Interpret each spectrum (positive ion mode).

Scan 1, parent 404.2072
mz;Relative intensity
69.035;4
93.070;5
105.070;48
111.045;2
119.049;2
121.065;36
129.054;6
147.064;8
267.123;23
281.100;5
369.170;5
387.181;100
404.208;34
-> C22H30NO6+; most likely C22H26O6 as [M+NH4]+. No structure assigned. (p = 0.99). Retention time: 31 s.
Chance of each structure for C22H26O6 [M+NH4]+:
  0.47 Cc1ccc(C2OC3COC(c4ccc(C)cc4)OC3C(C(O)CO)O2)cc1
  0.06 Cc1cccc(C2OC3COC(c4cccc(C)c4)OC3C(C(O)CO)O2)c1
  0.05 Cc1ccccc1C1OC2COC(c3ccccc3C)OC2C(C(O)CO)O1
  0.04 Cc1ccc(C2OCC(C3OC(c4ccc(C)cc4)OC3C(O)CO)O2)cc1
  0.38 not listed
Peak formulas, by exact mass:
  m/z 93.070 C7H9+
  m/z 105.070 C8H9+
  m/z 121.065 C8H9O+
  m/z 129.054 C6H9O3+
  m/z 147.064 C6H11O4+
  m/z 267.123 C14H19O5+
  m/z 281.100 C14H17O6+
  m/z 369.170 C22H25O5+
  m/z 387.181 C22H27O6+
  m/z 404.208 precursor

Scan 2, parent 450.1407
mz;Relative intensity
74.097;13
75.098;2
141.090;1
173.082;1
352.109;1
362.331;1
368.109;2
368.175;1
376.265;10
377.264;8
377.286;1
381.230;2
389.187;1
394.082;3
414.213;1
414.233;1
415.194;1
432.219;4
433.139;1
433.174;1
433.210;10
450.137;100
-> Unassigned. Retention time: 32 s.

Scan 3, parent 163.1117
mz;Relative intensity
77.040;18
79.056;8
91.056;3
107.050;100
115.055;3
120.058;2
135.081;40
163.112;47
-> Ion formula C11H15O+; adduct and structure open. (p = 0.91). Retention time: 33 s.
Peak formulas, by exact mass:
  m/z 107.050 C7H7O+
  m/z 135.081 C9H11O+
  m/z 163.112 precursor

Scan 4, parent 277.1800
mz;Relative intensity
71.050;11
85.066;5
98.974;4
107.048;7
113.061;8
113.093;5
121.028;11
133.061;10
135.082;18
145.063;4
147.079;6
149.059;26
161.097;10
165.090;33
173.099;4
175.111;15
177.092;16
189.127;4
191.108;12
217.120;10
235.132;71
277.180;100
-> Ion formula C17H25O3+; adduct and structure open. (p = 0.96). Retention time: 38 s.
Chance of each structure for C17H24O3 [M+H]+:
  0.10 Cc1c(C)c2c(c(C)c1O)CCC(C)(C(=O)C(C)C)O2
  0.04 C=C(C)C(O)C1(C)CCc2c(C)c(O)c(C)c(C)c2O1
  0.86 not listed
Peak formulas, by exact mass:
  m/z 107.048 C7H7O+
  m/z 113.061 C6H9O2+
  m/z 121.028 C7H5O2+
  m/z 149.059 C9H9O2+
  m/z 161.097 C11H13O+
  m/z 165.090 C10H13O2+
  m/z 175.111 C12H15O+
  m/z 177.092 C11H13O2+
  m/z 189.127 C13H17O+
  m/z 235.132 C14H19O3+
  m/z 277.180 precursor

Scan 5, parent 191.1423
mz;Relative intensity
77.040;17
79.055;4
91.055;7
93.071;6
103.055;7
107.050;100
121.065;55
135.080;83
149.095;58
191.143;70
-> Ion formula C13H19O+; adduct and structure open. (p = 1.00). Retention time: 43 s.
Peak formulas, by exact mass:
  m/z 91.055 C7H7+
  m/z 93.071 C7H9+
  m/z 103.055 C8H7+
  m/z 107.050 C7H7O+
  m/z 121.065 C8H9O+
  m/z 135.080 C9H11O+
  m/z 149.095 C10H13O+
  m/z 191.143 precursor

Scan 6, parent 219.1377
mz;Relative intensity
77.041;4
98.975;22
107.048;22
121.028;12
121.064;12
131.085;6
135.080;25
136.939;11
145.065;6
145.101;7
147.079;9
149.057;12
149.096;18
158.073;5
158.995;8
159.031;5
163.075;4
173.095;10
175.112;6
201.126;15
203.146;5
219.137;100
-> Ion formula C14H19O2+; adduct and structure open. (p = 0.99). Retention time: 44 s.
Peak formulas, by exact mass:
  m/z 107.048 C7H7O+
  m/z 121.028 C7H5O2+
  m/z 121.064 C8H9O+
  m/z 131.085 C10H11+
  m/z 135.080 C9H11O+
  m/z 145.065 C10H9O+
  m/z 145.101 C11H13+
  m/z 149.096 C10H13O+
  m/z 163.075 C10H11O2+
  m/z 175.112 C12H15O+
  m/z 201.126 C14H17O+
  m/z 219.137 precursor

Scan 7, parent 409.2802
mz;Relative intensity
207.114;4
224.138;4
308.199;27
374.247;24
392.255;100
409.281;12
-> Ion formula probably C21H37N4O4+. (p = 0.89). Retention time: 47 s.
Peak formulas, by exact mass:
  m/z 207.114 C11H15N2O2+
  m/z 392.255 C21H34N3O4+
  m/z 409.281 precursor

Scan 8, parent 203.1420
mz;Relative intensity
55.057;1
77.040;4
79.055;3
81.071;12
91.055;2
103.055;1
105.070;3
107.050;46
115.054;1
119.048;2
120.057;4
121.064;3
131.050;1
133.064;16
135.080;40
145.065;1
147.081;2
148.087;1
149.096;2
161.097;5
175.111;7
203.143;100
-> Ion formula C14H19O+; adduct and structure open. (p = 1.00). Retention time: 49 s.
Peak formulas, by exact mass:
  m/z 105.070 C8H9+
  m/z 107.050 C7H7O+
  m/z 121.064 C8H9O+
  m/z 133.064 C9H9O+
  m/z 135.080 C9H11O+
  m/z 147.081 C10H11O+
  m/z 149.096 C10H13O+
  m/z 161.097 C11H13O+
  m/z 175.111 C12H15O+
  m/z 203.143 precursor

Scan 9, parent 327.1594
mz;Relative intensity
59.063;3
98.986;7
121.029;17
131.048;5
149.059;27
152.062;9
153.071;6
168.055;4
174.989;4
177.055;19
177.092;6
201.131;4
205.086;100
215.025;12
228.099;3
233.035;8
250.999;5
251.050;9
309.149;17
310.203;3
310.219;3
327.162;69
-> C20H23O4+; most likely C20H22O4 as [M+H]+. No structure assigned. (p = 0.99). Retention time: 49 s.
Chance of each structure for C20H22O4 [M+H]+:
  0.22 CCOc1ccc(C(=O)CCC(=O)c2ccc(OCC)cc2)cc1 (in silico)
  0.78 not listed
Peak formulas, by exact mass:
  m/z 121.029 C7H5O2+
  m/z 149.059 C9H9O2+
  m/z 177.055 C10H9O3+
  m/z 205.086 C12H13O3+
  m/z 309.149 C20H21O3+
  m/z 327.162 precursor

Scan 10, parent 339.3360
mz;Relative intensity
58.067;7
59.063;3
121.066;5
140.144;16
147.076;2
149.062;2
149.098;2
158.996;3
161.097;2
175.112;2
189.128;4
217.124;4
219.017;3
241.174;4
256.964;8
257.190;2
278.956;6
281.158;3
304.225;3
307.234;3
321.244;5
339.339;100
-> Unknown. Retention time: 55 s.

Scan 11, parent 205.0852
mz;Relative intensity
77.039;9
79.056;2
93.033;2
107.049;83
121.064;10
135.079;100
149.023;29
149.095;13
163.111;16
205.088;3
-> Ion formula C12H13O3+; adduct and structure open. (p = 0.94). Retention time: 56 s.
Chance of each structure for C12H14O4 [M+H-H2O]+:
  0.07 Monobutyl phthalate, CCCCOC(=O)c1ccccc1C(=O)O
  0.05 Diethyl phthalate, CCOC(=O)c1ccccc1C(=O)OCC
  0.88 not listed
Peak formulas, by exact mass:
  m/z 77.039 C6H5+
  m/z 107.049 C7H7O+
  m/z 135.079 C9H11O+
  m/z 149.023 C8H5O3+
  m/z 205.088 precursor

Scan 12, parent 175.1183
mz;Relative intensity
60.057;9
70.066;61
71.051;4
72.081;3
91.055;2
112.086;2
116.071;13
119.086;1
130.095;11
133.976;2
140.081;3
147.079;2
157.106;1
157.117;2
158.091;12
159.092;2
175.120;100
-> Putatively Arginine (C6H14N4O2, [M+H]+): N=C(N)NCCCC(N)C(=O)O. Retention time: 61 s.
Peak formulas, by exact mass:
  m/z 72.081 C4H10N+
  m/z 112.086 C5H10N3+
  m/z 116.071 C5H10NO2+
  m/z 175.120 precursor

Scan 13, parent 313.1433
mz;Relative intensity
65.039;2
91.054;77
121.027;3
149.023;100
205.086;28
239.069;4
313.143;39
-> Ion formula C19H21O4+; adduct and structure open. (p = 1.00). Retention time: 62 s.
Peak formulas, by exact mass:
  m/z 91.054 C7H7+
  m/z 149.023 C8H5O3+
  m/z 205.086 C12H13O3+
  m/z 313.143 precursor

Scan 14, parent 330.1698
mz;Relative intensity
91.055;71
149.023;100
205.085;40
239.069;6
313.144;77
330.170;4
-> Ion formula C19H24NO4+; adduct and structure open. (p = 1.00). Retention time: 63 s.
Peak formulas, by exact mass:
  m/z 91.055 C7H7+
  m/z 149.023 C8H5O3+
  m/z 205.085 C12H13O3+
  m/z 313.144 C19H21O4+
  m/z 330.170 precursor

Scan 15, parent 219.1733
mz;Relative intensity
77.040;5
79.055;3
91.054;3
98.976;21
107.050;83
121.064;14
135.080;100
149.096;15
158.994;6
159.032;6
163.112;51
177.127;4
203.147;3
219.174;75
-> Ion formula C15H23O+; adduct and structure open. (p = 0.99). Retention time: 64 s.
Peak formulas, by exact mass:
  m/z 107.050 C7H7O+
  m/z 121.064 C8H9O+
  m/z 135.080 C9H11O+
  m/z 149.096 C10H13O+
  m/z 163.112 C11H15O+
  m/z 177.127 C12H17O+
  m/z 219.174 precursor

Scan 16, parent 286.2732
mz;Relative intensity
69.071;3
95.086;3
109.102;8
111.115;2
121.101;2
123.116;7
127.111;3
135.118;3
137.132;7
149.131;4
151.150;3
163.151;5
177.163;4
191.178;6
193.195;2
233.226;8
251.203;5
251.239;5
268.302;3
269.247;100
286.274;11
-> Ion formula C17H36NO2+; adduct and structure open. (p = 1.00). Retention time: 65 s.
Peak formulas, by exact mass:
  m/z 109.102 C8H13+
  m/z 123.116 C9H15+
  m/z 137.132 C10H17+
  m/z 233.226 C17H29+
  m/z 269.247 C17H33O2+
  m/z 286.274 precursor

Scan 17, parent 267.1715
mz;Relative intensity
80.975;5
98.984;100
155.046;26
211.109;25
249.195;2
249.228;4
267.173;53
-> [M+H]+ of C12H27O4P: Tributyl phosphate, CCCCOP(=O)(OCCCC)OCCCC. Class: Organic phosphoric acids and derivatives. (p = 0.92). Retention time: 67 s.
Chance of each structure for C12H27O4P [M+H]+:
  0.92 Tributyl phosphate, CCCCOP(=O)(OCCCC)OCCCC
  0.08 not listed
Peak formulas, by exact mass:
  m/z 98.984 H4O4P+
  m/z 155.046 C4H12O4P+
  m/z 211.109 C8H20O4P+
  m/z 267.173 precursor

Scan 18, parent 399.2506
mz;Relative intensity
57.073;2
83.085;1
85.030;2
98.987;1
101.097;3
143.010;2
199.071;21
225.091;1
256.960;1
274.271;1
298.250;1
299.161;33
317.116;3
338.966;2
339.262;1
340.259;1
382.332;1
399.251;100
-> Putatively Tri(butoxyethyl)phosphate (C18H39O7P, [M+H]+): CCCCOCCOP(=O)(OCCOCCCC)OCCOCCCC Ambiguous: CCCCOC(C)OP(=O)(OC(C)OCCCC)OC(C)OCCCC fits too. Retention time: 69 s.
Peak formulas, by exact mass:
  m/z 83.085 C6H11+
  m/z 143.010 C2H8O5P+
  m/z 299.161 C12H28O6P+
  m/z 399.251 precursor

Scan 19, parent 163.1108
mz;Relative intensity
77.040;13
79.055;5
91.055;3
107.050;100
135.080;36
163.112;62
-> Ion formula C11H15O+; adduct and structure open. (p = 1.00). Retention time: 77 s.
Peak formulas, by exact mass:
  m/z 107.050 C7H7O+
  m/z 135.080 C9H11O+
  m/z 163.112 precursor

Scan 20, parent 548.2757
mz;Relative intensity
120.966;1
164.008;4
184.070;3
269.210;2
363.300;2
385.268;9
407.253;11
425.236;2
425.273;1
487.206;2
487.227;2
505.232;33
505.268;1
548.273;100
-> Ion formula C27H44NNaO7P+; adduct and structure open. (p = 0.98). Retention time: 78 s.
Peak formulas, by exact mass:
  m/z 164.008 C2H8NNaO4P+
  m/z 505.232 C25H39NaO7P+
  m/z 548.273 precursor

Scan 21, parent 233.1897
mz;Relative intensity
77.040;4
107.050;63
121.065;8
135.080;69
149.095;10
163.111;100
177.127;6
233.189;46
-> Ion formula C16H25O+; adduct and structure open. (p = 1.00). Retention time: 80 s.
Peak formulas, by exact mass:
  m/z 107.050 C7H7O+
  m/z 121.065 C8H9O+
  m/z 135.080 C9H11O+
  m/z 163.111 C11H15O+
  m/z 177.127 C12H17O+
  m/z 233.189 precursor

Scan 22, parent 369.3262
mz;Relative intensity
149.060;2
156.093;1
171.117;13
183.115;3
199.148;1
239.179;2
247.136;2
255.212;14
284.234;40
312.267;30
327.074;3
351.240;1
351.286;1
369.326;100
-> Unknown. Retention time: 80 s.

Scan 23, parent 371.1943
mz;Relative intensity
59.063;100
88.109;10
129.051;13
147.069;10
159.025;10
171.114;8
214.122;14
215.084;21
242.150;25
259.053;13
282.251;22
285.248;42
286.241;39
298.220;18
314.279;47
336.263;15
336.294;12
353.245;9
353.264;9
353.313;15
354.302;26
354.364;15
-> No confident match or formula. Retention time: 82 s.

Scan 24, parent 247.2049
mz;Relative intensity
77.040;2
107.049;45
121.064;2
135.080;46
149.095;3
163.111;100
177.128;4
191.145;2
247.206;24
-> Ion formula probably C17H27O+. (p = 0.64). Retention time: 90 s.
Peak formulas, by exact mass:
  m/z 107.049 C7H7O+
  m/z 135.080 C9H11O+
  m/z 163.111 C11H15O+
  m/z 177.128 C12H17O+
  m/z 247.206 precursor

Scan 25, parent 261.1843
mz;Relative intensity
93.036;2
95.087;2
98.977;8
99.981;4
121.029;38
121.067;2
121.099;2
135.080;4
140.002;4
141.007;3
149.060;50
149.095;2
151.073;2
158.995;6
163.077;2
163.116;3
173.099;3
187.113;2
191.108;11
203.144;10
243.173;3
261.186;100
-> Ion formula C17H25O2+; adduct and structure open. (p = 0.99). Retention time: 93 s.
Peak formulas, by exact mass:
  m/z 121.029 C7H5O2+
  m/z 135.080 C9H11O+
  m/z 149.060 C9H9O2+
  m/z 187.113 C13H15O+
  m/z 203.144 C14H19O+
  m/z 243.173 C17H23O+
  m/z 261.186 precursor

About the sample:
Organism: Mus musculus
Study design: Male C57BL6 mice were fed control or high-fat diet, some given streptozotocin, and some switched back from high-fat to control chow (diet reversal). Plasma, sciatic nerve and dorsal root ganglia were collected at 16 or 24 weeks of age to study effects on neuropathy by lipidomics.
This injection: material: sciatic nerve; strain: C57BL/6; time: 24 weeks of age; treatment: high-fat diet, diet reversed to control
Project: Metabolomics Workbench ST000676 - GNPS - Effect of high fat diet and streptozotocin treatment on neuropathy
